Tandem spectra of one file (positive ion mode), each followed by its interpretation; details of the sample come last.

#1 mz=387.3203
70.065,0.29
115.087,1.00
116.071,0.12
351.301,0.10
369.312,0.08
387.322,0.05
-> C21H42N2O4, [M+H]+: 3-hydroxyhexadecanoyl ornithine or an isomer (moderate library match). CCCCCCCCCCCCCC(O)CC(=O)NC(CCCN)C(=O)O Could also be (3-hydroxypentadecanoyl)lysine. Elutes at 324 s.
Peak assignments: 70.065: C4H8N+ | 115.087: C5H11N2O+ | 116.071: C5H10NO2+ | 351.301: C21H39N2O2+ loss of 2 H2O | 369.312: C21H41N2O3+ loss of H2O | 387.322: C21H43N2O4+ precursor

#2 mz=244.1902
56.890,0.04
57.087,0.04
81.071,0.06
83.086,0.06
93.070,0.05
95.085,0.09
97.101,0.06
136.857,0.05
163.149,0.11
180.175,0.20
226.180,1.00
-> C13H26NO3+; most likely C13H25NO3 as [M+H]+. No structure assigned. Class: Fatty Acyls. Estimated probability 0.94. Elutes at 260 s.
Chance of each structure for C13H25NO3 [M+H]+: 13-amino-13-oxotridecanoic acid, NC(=O)CCCCCCCCCCCC(=O)O (in silico): 0.21 | none of these: 0.79
Peak assignments: 81.071: C6H9+ | 83.086: C6H11+ | 93.070: C7H9+ | 95.085: C7H11+ | 97.101: C7H13+ | 163.149: C12H19+ loss of CH7NO3 | 180.175: C12H22N+ loss of CH2O2 + H2O | 226.180: C13H24NO2+ loss of H2O

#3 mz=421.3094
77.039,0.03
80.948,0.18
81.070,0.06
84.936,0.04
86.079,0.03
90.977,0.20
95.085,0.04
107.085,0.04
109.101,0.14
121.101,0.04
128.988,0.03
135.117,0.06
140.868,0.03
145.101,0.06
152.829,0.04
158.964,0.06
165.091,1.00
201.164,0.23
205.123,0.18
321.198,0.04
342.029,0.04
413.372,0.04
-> Ion formula C29H41O2+; adduct and structure open. Estimated probability 0.92. Elutes at 443 s.
Chance of each structure: CC(C)=CCCC(C)=CC=CC(C)=CC=CC1(C)CCc2c(C)c(O)c(C)c(C)c2O1 as [M+H]+: 0.19 | COc1cc(C)c(OC)c(CC=C(C)CC(O)C=C(C)CCC=C(C)C(O)CC=C(C)C)c1 as [M+H-2H2O]+ (in silico): 0.08 | none of these: 0.73
Peak assignments: 81.070: C6H9+ | 109.101: C8H13+ | 135.117: C10H15+ | 145.101: C11H13+ | 165.091: C10H13O2+ | 201.164: C15H21+ | 205.123: C13H17O2+

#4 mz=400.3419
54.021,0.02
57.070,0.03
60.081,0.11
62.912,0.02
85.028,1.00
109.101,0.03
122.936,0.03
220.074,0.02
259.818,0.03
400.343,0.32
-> Ion formula C23H46NO4+; adduct and structure open. Class: Fatty Acyls. Estimated probability 1.00. Elutes at 397 s.
Peak assignments: 60.081: C3H10N+ | 85.028: C4H5O2+ | 400.343: C23H46NO4+ precursor

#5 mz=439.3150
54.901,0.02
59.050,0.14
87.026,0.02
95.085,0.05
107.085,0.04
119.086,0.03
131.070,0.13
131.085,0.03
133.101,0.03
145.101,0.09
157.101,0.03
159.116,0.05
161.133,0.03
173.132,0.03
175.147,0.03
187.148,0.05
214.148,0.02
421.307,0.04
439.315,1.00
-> Ion C24H43N2O5+; neutral C24H42N2O5, RDBE 5; structure open. Elutes at 256 s.
Peak assignments: 59.050: C3H7O+ | 95.085: C7H11+ | 107.085: C8H11+ | 119.086: C9H11+ | 131.070: C6H11O3+ | 131.085: C10H11+ | 133.101: C10H13+ | 145.101: C11H13+ | 157.101: C12H13+ | 159.116: C12H15+ | 161.133: C12H17+ | 173.132: C13H17+ | 175.147: C13H19+ | 187.148: C14H19+ | 421.307: C24H41N2O4+ loss of H2O | 439.315: C24H43N2O5+ precursor

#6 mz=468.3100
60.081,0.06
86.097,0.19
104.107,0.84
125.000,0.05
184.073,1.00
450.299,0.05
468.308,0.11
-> [M]+ of LPC 14:0, C22H47NO7P; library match, given at the level the spectrum supports. Compound class: lysophosphatidylcholine. Elutes at 336 s.
Peak assignments: 60.081: C3H10N+ | 86.097: C5H12N+ | 104.107: C5H14NO+ | 125.000: C2H6O4P+ | 184.073: C5H15NO4P+ | 450.299: C22H45NO6P+ loss of H2O | 468.308: C22H47NO7P+ precursor

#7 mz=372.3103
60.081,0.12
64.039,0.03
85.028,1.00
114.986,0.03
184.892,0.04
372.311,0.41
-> Ion formula C21H42NO4+; adduct and structure open. Class: Fatty Acyls. Estimated probability 0.98. Elutes at 358 s.
Peak assignments: 60.081: C3H10N+ | 85.028: C4H5O2+ | 372.311: C21H42NO4+ precursor

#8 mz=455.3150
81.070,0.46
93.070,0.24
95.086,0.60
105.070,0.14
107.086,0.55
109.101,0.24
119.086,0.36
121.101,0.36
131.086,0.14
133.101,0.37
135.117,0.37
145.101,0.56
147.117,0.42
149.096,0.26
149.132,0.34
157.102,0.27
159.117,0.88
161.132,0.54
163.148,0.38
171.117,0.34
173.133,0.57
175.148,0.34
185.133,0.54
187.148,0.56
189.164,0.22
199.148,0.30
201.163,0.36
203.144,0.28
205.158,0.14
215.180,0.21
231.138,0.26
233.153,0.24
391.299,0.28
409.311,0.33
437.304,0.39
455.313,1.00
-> Level 3: related to the [M+H-H2O]+ ion of Asiatic Acid, CC1CCC2(C(=O)O)CCC3(C)C(=CCC4C5(C)CC(O)C(O)C(C)(CO)C5CCC43C)C2C1C, with -CH4 (-16.0313 Da). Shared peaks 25, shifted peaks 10. That gives C29H43O4+. Treat the relationship as a lead only. Elutes at 295 s.
Peak assignments: 81.070: C6H9+ | 93.070: C7H9+ | 95.086: C7H11+ | 105.070: C8H9+ | 107.086: C8H11+ | 109.101: C8H13+ | 119.086: C9H11+ | 121.101: C9H13+ | 131.086: C10H11+ | 133.101: C10H13+ | 135.117: C10H15+ | 145.101: C11H13+ | 147.117: C11H15+ | 149.132: C11H17+ | 157.102: C12H13+ | 159.117: C12H15+ | 161.132: C12H17+ | 163.148: C12H19+ | 171.117: C13H15+ | 173.133: C13H17+ | 175.148: C13H19+ | 185.133: C14H17+ | 187.148: C14H19+ | 189.164: C14H21+ | 199.148: C15H19+ | 201.163: C15H21+ | 203.144: C14H19O+ | 205.158: C14H21O+ | 215.180: C16H23+ | 231.138: C15H19O2+ | 391.299: C28H39O+ loss of CH2O2 + H2O | 409.311: C28H41O2+ loss of CH2O2 | 437.304: C29H41O3+ loss of H2O | 455.313: C29H43O4+ precursor

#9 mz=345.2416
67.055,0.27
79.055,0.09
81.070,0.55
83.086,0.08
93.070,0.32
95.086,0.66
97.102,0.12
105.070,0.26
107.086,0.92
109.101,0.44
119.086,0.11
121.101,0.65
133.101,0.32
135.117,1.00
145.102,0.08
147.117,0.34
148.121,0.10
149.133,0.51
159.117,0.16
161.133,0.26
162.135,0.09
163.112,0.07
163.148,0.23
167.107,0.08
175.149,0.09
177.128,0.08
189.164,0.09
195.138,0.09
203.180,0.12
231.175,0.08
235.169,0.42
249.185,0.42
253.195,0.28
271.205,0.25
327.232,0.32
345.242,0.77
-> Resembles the [M+H]+ spectrum of FA 22:5 (m/z 331.2632); the precursor differs by +O -H2. (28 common, 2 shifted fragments) Formula C22H32O3, [M+H]+. Treat the relationship as a lead only. Elutes at 274 s.
Peak assignments: 79.055: C6H7+ | 81.070: C6H9+ | 83.086: C6H11+ | 93.070: C7H9+ | 95.086: C7H11+ | 97.102: C7H13+ | 105.070: C8H9+ | 107.086: C8H11+ | 109.101: C8H13+ | 119.086: C9H11+ | 121.101: C9H13+ | 133.101: C10H13+ | 135.117: C10H15+ | 145.102: C11H13+ | 147.117: C11H15+ | 149.133: C11H17+ | 159.117: C12H15+ | 161.133: C12H17+ | 163.112: C11H15O+ | 163.148: C12H19+ | 175.149: C13H19+ | 177.128: C12H17O+ | 189.164: C14H21+ | 195.138: C12H19O2+ | 203.180: C15H23+ | 231.175: C16H23O+ | 235.169: C15H23O2+ | 249.185: C16H25O2+ loss of C6H8O | 327.232: C22H31O2+ loss of H2O | 345.242: C22H33O3+ precursor

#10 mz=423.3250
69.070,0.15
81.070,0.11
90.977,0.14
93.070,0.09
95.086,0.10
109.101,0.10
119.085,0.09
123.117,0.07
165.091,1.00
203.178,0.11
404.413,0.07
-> Ion formula C29H43O2+; adduct and structure open. Class: Prenol lipids. Estimated probability 1.00. Elutes at 474 s.
Chance of each structure: CC(C)=CCCC(C)=CC=CC(C)=CCCC1(C)CCc2c(C)c(O)c(C)c(C)c2O1 as [M+H]+: 0.11 | Vatiquinone, CC(C)=CCCC(C)=CCCC(C)=CCCC(C)(O)CCC1=C(C)C(=O)C(C)=C(C)C1=O as [M+H-H2O]+: 0.11 | none of these: 0.78
Peak assignments: 69.070: C5H9+ | 81.070: C6H9+ | 93.070: C7H9+ | 95.086: C7H11+ | 109.101: C8H13+ | 119.085: C9H11+ | 123.117: C9H15+ | 165.091: C10H13O2+

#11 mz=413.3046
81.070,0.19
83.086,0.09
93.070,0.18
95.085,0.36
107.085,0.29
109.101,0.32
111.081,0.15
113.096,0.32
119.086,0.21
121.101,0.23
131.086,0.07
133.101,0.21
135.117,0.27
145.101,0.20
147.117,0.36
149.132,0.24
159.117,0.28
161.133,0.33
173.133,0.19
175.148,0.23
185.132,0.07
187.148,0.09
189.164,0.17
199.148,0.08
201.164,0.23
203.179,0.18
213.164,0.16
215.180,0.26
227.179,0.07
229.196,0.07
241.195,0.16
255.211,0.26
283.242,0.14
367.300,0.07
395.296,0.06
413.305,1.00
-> Level 3: related to the [M+H-2H2O]+ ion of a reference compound, CC(CCC(O)C(C)C(=O)O)C1CCC2C3C(O)CC4CC(O)CCC4(C)C3CCC12C, with -H2 (-2.0157 Da). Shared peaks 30, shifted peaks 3. That gives C27H41O3+. The scaffold is a hypothesis. Elutes at 358 s.
Peak assignments: 93.070: C7H9+ | 95.085: C7H11+ | 107.085: C8H11+ | 109.101: C8H13+ | 111.081: C7H11O+ | 119.086: C9H11+ | 121.101: C9H13+ | 131.086: C10H11+ | 133.101: C10H13+ | 135.117: C10H15+ | 145.101: C11H13+ | 147.117: C11H15+ | 149.132: C11H17+ | 159.117: C12H15+ | 161.133: C12H17+ | 173.133: C13H17+ | 175.148: C13H19+ | 185.132: C14H17+ | 187.148: C14H19+ | 189.164: C14H21+ | 199.148: C15H19+ | 201.164: C15H21+ | 203.179: C15H23+ | 213.164: C16H21+ | 215.180: C16H23+ | 227.179: C17H23+ | 229.196: C17H25+ | 241.195: C18H25+ | 255.211: C19H27+ | 283.242: C21H31+ | 395.296: C27H39O2+ loss of H2O | 413.305: C27H41O3+ precursor

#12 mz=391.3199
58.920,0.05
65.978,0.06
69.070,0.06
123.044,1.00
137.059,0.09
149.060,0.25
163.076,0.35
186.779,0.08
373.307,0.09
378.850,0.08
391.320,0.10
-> Ion formula C25H43O3+; adduct and structure open. Estimated probability 1.00. Elutes at 398 s.
Chance of each structure for C25H42O3 [M+H]+: 1-(3,5-dihydroxyphenyl)nonadecan-2-one, CCCCCCCCCCCCCCCCCC(=O)Cc1cc(O)cc(O)c1: 0.10 | OCCCCCCCCCCC=CCCCCCCCc1cc(O)cc(O)c1 (in silico): 0.03 | none of these: 0.87
Peak assignments: 69.070: C5H9+ | 123.044: C7H7O2+ | 137.059: C8H9O2+ | 149.060: C9H9O2+ | 163.076: C10H11O2+ | 391.320: C25H43O3+ precursor

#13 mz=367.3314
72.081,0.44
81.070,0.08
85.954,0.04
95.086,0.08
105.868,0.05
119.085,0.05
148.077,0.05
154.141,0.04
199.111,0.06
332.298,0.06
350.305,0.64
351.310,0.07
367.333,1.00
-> Ion formula C22H43N2O2+; adduct and structure open. Estimated probability 0.99. Elutes at 292 s.
Peak assignments: 72.081: C4H10N+ | 81.070: C6H9+ | 95.086: C7H11+ | 119.085: C9H11+ | 148.077: C9H10NO+ | 350.305: C22H40NO2+ loss of NH3 | 367.333: C22H43N2O2+ precursor

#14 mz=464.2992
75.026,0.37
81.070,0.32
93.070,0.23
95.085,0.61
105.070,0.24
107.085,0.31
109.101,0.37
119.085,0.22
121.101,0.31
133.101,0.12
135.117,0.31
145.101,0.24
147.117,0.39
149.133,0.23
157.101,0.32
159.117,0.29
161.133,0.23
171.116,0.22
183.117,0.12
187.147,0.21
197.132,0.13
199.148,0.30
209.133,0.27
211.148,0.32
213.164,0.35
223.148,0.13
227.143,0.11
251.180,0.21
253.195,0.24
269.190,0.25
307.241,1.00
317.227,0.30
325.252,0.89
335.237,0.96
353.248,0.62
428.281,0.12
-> C26H42NO6+; most likely C26H41NO6 as [M+H]+. No structure assigned. Class: Steroids and steroid derivatives. Estimated probability 0.97. Elutes at 251 s.
Chance of each structure for C26H41NO6 [M+H]+: CC(=CCC(=O)NCC(=O)O)C1CCC2C3C(O)C(O)C4CC(O)CCC4(C)C3CCC12C (in silico): 0.11 | none of these: 0.89
Peak assignments: 81.070: C6H9+ | 93.070: C7H9+ | 95.085: C7H11+ | 105.070: C8H9+ | 107.085: C8H11+ | 109.101: C8H13+ | 119.085: C9H11+ | 121.101: C9H13+ | 133.101: C10H13+ | 135.117: C10H15+ | 145.101: C11H13+ | 147.117: C11H15+ | 149.133: C11H17+ | 157.101: C12H13+ | 159.117: C12H15+ | 161.133: C12H17+ | 171.116: C13H15+ | 183.117: C14H15+ | 187.147: C14H19+ | 197.132: C15H17+ | 199.148: C15H19+ | 209.133: C16H17+ | 211.148: C16H19+ | 213.164: C16H21+ | 223.148: C17H19+ | 227.143: C16H19O+ | 251.180: C19H23+ | 253.195: C19H25+ | 269.190: C19H25O+ | 307.241: C23H31+ | 317.227: C24H29+ | 325.252: C23H33O+ | 335.237: C24H31O+ | 353.248: C24H33O2+ | 428.281: C26H38NO4+ loss of 2 H2O

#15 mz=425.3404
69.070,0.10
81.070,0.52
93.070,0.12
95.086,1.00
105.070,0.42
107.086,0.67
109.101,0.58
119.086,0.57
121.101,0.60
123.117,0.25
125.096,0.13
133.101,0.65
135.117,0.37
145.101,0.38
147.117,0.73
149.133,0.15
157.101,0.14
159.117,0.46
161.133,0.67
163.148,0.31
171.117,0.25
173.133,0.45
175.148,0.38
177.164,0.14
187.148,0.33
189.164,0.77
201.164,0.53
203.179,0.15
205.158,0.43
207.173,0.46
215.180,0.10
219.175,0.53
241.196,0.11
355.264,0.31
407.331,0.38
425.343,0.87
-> Level 3: related to the [M+H]+ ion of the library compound, CC(=CCCC(C)C1CCC2(C)C3=CCC4C(C)(C)C(=O)CCC4(C)C3CCC12C)C(=O)O, with -CH2O (-30.0106 Da). 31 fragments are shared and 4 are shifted. Likely C29H44O2, observed as [M+H]+. Treat the relationship as a lead only. Elutes at 298 s.
Peak assignments: 69.070: C5H9+ | 81.070: C6H9+ | 93.070: C7H9+ | 95.086: C7H11+ | 105.070: C8H9+ | 107.086: C8H11+ | 109.101: C8H13+ | 119.086: C9H11+ | 121.101: C9H13+ | 123.117: C9H15+ | 133.101: C10H13+ | 135.117: C10H15+ | 145.101: C11H13+ | 147.117: C11H15+ | 149.133: C11H17+ | 159.117: C12H15+ | 161.133: C12H17+ | 163.148: C12H19+ | 171.117: C13H15+ | 173.133: C13H17+ | 175.148: C13H19+ | 177.164: C13H21+ | 187.148: C14H19+ | 189.164: C14H21+ | 201.164: C15H21+ | 203.179: C15H23+ | 205.158: C14H21O+ | 207.173: C14H23O+ | 215.180: C16H23+ | 219.175: C15H23O+ | 407.331: C29H43O+ loss of H2O | 425.343: C29H45O2+ precursor

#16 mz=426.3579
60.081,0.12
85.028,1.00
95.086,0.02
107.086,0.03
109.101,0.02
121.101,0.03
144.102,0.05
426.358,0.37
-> Ion formula C25H48NO4+; adduct and structure open. Class: Fatty Acyls. Estimated probability 1.00. Elutes at 406 s.
Peak assignments: 60.081: C3H10N+ | 85.028: C4H5O2+ | 144.102: C7H14NO2+ | 426.358: C25H48NO4+ precursor

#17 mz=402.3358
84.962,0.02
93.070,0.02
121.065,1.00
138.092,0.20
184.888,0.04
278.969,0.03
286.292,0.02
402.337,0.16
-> C26H44NO2+; most likely C26H43NO2 as [M+H]+. No structure assigned. Class: Phenols. Estimated probability 0.94. Elutes at 482 s.
Peak assignments: 121.065: C8H9O+ | 138.092: C8H12NO+ | 402.337: C26H44NO2+ precursor

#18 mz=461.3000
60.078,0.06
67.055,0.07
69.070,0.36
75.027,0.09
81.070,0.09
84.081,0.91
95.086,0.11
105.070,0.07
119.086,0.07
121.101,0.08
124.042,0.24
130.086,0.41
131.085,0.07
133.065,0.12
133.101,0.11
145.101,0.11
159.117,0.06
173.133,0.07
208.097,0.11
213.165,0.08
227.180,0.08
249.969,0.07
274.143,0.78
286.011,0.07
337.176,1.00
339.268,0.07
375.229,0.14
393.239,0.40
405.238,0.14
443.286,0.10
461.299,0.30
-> C26H41N2O5+; most likely C26H40N2O5 as [M+H]+. No structure assigned. Estimated probability 0.84. Elutes at 281 s.
Peak assignments: 67.055: C5H7+ | 69.070: C5H9+ | 81.070: C6H9+ | 84.081: C5H10N+ | 95.086: C7H11+ | 105.070: C8H9+ | 119.086: C9H11+ | 121.101: C9H13+ | 130.086: C6H12NO2+ | 131.085: C10H11+ | 133.065: C9H9O+ | 133.101: C10H13+ | 145.101: C11H13+ | 159.117: C12H15+ | 173.133: C13H17+ | 208.097: C11H14NO3+ | 213.165: C16H21+ | 227.180: C17H23+ | 274.143: C16H20NO3+ | 337.176: C17H25N2O5+ | 339.268: C24H35O+ | 375.229: C21H31N2O4+ loss of C5H10O | 393.239: C21H33N2O5+ loss of C5H8 | 405.238: C22H33N2O5+ loss of C4H8 | 461.299: C26H41N2O5+ precursor

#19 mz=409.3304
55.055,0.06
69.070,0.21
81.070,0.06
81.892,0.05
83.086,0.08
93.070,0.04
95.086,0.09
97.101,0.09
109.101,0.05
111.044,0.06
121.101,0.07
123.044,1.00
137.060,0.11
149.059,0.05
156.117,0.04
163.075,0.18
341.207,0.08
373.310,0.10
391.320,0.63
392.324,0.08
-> C25H45O4+; most likely C25H44O4 as [M+H]+. No structure assigned. Class: Fatty Acyls. Estimated probability 0.99. Elutes at 401 s.
Peak assignments: 55.055: C4H7+ | 69.070: C5H9+ | 81.070: C6H9+ | 83.086: C6H11+ | 93.070: C7H9+ | 95.086: C7H11+ | 97.101: C7H13+ | 109.101: C8H13+ | 111.044: C6H7O2+ | 121.101: C9H13+ | 123.044: C7H7O2+ | 137.060: C8H9O2+ | 149.059: C9H9O2+ | 163.075: C10H11O2+ | 373.310: C25H41O2+ loss of 2 H2O | 391.320: C25H43O3+ loss of H2O

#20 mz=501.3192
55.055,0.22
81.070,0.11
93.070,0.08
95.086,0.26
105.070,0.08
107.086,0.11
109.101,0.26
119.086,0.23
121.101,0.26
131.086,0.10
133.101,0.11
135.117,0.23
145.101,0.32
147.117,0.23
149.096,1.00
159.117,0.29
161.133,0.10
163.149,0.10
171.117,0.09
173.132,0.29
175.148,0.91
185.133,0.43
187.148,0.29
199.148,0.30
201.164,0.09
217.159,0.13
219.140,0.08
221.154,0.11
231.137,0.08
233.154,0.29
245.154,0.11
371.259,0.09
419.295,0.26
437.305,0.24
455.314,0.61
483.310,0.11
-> Ion formula C30H45O6+; adduct and structure open. Class: Prenol lipids. Estimated probability 1.00. Elutes at 321 s.
Peak assignments: 55.055: C4H7+ | 81.070: C6H9+ | 93.070: C7H9+ | 95.086: C7H11+ | 105.070: C8H9+ | 107.086: C8H11+ | 109.101: C8H13+ | 119.086: C9H11+ | 121.101: C9H13+ | 131.086: C10H11+ | 133.101: C10H13+ | 135.117: C10H15+ | 145.101: C11H13+ | 147.117: C11H15+ | 149.096: C10H13O+ | 159.117: C12H15+ | 161.133: C12H17+ | 163.149: C12H19+ | 171.117: C13H15+ | 173.132: C13H17+ | 175.148: C13H19+ | 185.133: C14H17+ | 187.148: C14H19+ | 199.148: C15H19+ | 201.164: C15H21+ | 217.159: C15H21O+ | 221.154: C14H21O2+ | 231.137: C15H19O2+ | 233.154: C15H21O2+ | 245.154: C16H21O2+ | 371.259: C24H35O3+ | 419.295: C29H39O2+ loss of CH6O4 | 437.305: C29H41O3+ loss of CH2O2 + H2O | 455.314: C29H43O4+ loss of CH2O2 | 483.310: C30H43O5+ loss of H2O

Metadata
Sample origin: Rattus norvegicus
Instrument: Q Exactive
Study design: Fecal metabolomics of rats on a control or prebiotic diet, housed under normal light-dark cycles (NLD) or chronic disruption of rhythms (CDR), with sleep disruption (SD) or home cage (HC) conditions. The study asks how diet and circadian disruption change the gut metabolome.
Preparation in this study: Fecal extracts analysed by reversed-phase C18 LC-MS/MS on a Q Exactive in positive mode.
Treatment: control diet
Material: feces
Dataset: ONR Primary - Rat - fecal
Keywords: ONR, Stool, metabolomics, sleep, GNPS
Repository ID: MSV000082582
